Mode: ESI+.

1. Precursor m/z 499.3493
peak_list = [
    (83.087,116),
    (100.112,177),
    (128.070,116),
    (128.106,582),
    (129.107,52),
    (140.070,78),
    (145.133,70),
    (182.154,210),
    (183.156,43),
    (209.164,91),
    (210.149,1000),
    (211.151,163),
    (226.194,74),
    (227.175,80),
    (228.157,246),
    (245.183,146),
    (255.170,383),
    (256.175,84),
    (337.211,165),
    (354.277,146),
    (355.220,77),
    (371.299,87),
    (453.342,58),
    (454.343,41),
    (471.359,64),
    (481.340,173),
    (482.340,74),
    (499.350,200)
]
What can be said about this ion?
Peaks explained: 255.170 C13H23N2O3+, 210.149 C12H20NO2+, 182.154 C11H20NO+, 128.106 C7H14NO+. C25H47N4O6+; most likely C25H46N4O6 as [M+H]+. No structure assigned. Class: Carboxylic acids and derivatives. (p = 0.98). Retention 218 s.

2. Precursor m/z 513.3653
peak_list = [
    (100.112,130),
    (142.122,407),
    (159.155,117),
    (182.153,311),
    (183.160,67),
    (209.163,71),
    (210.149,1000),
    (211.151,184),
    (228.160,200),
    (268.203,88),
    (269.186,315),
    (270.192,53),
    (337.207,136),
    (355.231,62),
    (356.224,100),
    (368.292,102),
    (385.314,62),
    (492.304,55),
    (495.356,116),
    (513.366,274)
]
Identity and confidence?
C26H49N4O6+; most likely C26H48N4O6 as [M+H]+. No structure assigned. (p = 0.95). Retention 222 s.

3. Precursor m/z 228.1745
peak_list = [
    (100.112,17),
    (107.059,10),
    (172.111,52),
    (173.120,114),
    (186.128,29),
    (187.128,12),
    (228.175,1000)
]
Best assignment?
Fragments: 186.128 C13H16N+, 172.111 C12H14N+, 100.112 C6H14N+. Ion formula C16H22N+; adduct and structure open. (p = 0.99). Retention 217 s.

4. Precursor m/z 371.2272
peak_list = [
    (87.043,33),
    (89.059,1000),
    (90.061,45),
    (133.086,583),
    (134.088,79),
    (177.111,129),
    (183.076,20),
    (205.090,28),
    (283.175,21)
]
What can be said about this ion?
Peaks explained: 177.111 C8H17O4+, 133.086 C6H13O3+, 89.059 C4H9O2+. Octaethylene glycol, OCCOCCOCCOCCOCCOCCOCCOCCO; C16H34O9, [M+H]+. No standard was run. Class: Organooxygen compounds. (p = 0.91). Retention 178 s.
Structure candidates for C16H34O9 [M+H]+, most likely first: Octaethylene glycol, OCCOCCOCCOCCOCCOCCOCCOCCO (0.91) | other (0.09)

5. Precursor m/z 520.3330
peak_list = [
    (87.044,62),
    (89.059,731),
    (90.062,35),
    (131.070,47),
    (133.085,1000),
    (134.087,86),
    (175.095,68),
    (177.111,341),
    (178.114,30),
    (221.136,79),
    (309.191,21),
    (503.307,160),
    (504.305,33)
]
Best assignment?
Neutral formula C22H46O12 ([M+NH4]+); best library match undecaethylene glycol, SMILES OCCOCCOCCOCCOCCOCCOCCOCCOCCOCCOCCO. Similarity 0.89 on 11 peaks. Retention 200 s.

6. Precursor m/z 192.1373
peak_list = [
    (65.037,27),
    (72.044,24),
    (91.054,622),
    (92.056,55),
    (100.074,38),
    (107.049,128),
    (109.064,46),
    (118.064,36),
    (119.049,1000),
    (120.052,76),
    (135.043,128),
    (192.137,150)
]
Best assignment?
Ion formula C12H18NO+; adduct and structure open. Class: Benzene and substituted derivatives. (p = 1.00). Retention 287 s.

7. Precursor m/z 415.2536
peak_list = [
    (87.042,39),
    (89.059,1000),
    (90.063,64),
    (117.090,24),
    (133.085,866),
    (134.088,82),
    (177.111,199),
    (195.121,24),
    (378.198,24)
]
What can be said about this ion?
Nonaethylene glycol, OCCOCCOCCOCCOCCOCCOCCOCCOCCO; C18H38O10, [M+H]+. No standard was run. Class: Organooxygen compounds. (p = 0.91). Retention 186 s.
Structure candidates for C18H38O10 [M+H]+, most likely first: Nonaethylene glycol, OCCOCCOCCOCCOCCOCCOCCOCCOCCO (0.91) | other (0.09)

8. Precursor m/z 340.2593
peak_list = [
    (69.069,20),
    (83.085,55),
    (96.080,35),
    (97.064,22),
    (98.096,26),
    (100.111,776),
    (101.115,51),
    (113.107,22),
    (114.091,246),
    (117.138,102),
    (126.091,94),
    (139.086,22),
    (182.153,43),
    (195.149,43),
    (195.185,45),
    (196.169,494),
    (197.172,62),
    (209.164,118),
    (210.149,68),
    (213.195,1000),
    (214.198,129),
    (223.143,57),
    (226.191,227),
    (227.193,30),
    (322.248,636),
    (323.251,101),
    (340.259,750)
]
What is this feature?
Ion formula C18H34N3O3+; adduct and structure open. (p = 0.97). Retention 187 s.

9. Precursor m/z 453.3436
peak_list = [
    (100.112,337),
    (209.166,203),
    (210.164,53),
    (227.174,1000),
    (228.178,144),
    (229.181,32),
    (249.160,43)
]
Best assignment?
Ion formula C24H45N4O4+; adduct and structure open. (p = 0.91). Retention 113 s.

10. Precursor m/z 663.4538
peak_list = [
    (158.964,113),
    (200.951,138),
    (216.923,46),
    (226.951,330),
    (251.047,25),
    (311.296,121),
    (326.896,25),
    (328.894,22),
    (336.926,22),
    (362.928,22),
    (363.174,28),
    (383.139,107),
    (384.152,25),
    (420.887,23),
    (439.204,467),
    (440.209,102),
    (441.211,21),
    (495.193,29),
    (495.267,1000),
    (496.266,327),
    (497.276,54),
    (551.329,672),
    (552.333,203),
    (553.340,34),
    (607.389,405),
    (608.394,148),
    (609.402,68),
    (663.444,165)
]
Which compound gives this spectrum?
Assigned ions: 551.329 C34H48O4P+, 495.267 C30H40O4P+. Neutral formula C42H63O4P ([M+H]+); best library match Tris(2,4-di-tert-butylphenyl)phosphate, SMILES CC(C)(C)c1ccc(OP(=O)(Oc2ccc(C(C)(C)C)cc2C(C)(C)C)Oc2ccc(C(C)(C)C)cc2C(C)(C)C)c(C(C)(C)C)c1. Class: Organic acids and derivatives > Organic phosphoric acids and derivatives. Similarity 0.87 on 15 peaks. Retention 660 s.

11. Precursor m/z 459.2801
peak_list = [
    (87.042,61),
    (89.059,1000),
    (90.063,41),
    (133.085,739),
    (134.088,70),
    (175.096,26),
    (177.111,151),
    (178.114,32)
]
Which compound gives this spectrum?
decaethylene glycol, OCCOCCOCCOCCOCCOCCOCCOCCOCCOCCO; C20H42O11, [M+H]+. No standard was run. Class: Organooxygen compounds. (p = 0.91). Retention 194 s.
Structure candidates for C20H42O11 [M+H]+, most likely first: decaethylene glycol, OCCOCCOCCOCCOCCOCCOCCOCCOCCOCCO (0.91) | other (0.09)

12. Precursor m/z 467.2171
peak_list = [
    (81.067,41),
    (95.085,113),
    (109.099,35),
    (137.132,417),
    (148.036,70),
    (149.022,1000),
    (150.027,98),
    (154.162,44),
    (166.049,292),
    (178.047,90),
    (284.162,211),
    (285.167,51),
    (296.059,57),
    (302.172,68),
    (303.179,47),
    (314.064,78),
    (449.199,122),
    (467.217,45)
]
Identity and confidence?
C26H31N2O6+; most likely C26H30N2O6 as [M+H]+. No structure assigned. (p = 0.93). Retention 290 s.

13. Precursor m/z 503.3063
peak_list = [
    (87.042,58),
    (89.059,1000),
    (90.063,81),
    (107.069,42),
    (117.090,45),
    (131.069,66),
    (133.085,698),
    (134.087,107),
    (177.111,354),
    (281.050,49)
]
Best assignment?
C22H46O12, seen as [M+H]+. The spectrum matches undecaethylene glycol, C(COCCOCCOCCOCCOCCOCCOCCO)OCCOCCOCCO (MSI level 2). (Organic oxygen compounds / Organooxygen compounds). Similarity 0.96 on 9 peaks. Retention 201 s.

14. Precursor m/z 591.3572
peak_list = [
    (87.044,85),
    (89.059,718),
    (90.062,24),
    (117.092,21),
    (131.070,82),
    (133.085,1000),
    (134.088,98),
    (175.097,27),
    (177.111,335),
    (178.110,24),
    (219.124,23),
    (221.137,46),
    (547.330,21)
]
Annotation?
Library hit: HO-PEG13-OH; C26H54O14; [M+H]+; OCCOCCOCCOCCOCCOCCOCCOCCOCCOCCOCCOCCOCCO. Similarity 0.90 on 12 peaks. Retention 210 s.

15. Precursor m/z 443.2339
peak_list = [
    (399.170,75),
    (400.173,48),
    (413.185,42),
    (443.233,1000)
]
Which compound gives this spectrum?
Ion formula C28H31N2O3+; adduct and structure open. Class: Benzopyrans. (p = 1.00). Retention 341 s.

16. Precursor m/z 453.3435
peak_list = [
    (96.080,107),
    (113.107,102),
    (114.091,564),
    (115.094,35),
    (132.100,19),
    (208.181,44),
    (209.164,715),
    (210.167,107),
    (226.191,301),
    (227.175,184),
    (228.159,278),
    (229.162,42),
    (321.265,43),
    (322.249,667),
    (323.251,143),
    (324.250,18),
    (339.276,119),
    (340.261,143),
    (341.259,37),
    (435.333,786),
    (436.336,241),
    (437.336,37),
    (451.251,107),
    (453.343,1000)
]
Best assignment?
Ion formula C24H45N4O4+; adduct and structure open. Class: Lactams. (p = 0.99). Retention 205 s.

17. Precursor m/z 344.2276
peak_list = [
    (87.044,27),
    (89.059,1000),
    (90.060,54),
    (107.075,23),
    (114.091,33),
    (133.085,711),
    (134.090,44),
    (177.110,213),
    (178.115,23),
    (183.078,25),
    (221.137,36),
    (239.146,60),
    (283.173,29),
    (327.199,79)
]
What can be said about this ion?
Fragments: 133.085 C6H13O3+, 89.059 C4H9O2+. heptaethylene glycol, OCCOCCOCCOCCOCCOCCOCCO; C14H30O8, [M+NH4]+. No standard was run. (p = 0.96). Retention 168 s.
Structure candidates for C14H30O8 [M+NH4]+, most likely first: heptaethylene glycol, OCCOCCOCCOCCOCCOCCOCCO (0.96) | other (0.04)

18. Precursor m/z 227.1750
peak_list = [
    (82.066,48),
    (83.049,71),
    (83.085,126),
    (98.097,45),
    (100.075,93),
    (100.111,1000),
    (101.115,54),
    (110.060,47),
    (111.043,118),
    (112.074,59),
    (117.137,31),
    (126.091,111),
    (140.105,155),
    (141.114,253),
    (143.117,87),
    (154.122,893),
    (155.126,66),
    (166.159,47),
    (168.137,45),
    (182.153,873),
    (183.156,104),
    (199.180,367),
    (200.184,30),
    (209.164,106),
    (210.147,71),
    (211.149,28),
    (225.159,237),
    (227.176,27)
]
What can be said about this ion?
Ion formula C12H23N2O2+; adduct and structure open. (p = 0.94). Retention 214 s.

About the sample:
Source given for the study: Marine Sediment
MS platform: impact
Extract: 50% methanol
Material: marine reef sediment
Method: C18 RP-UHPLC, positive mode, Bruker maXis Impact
Project: SEED Sediment Samples Dec 2018
Repository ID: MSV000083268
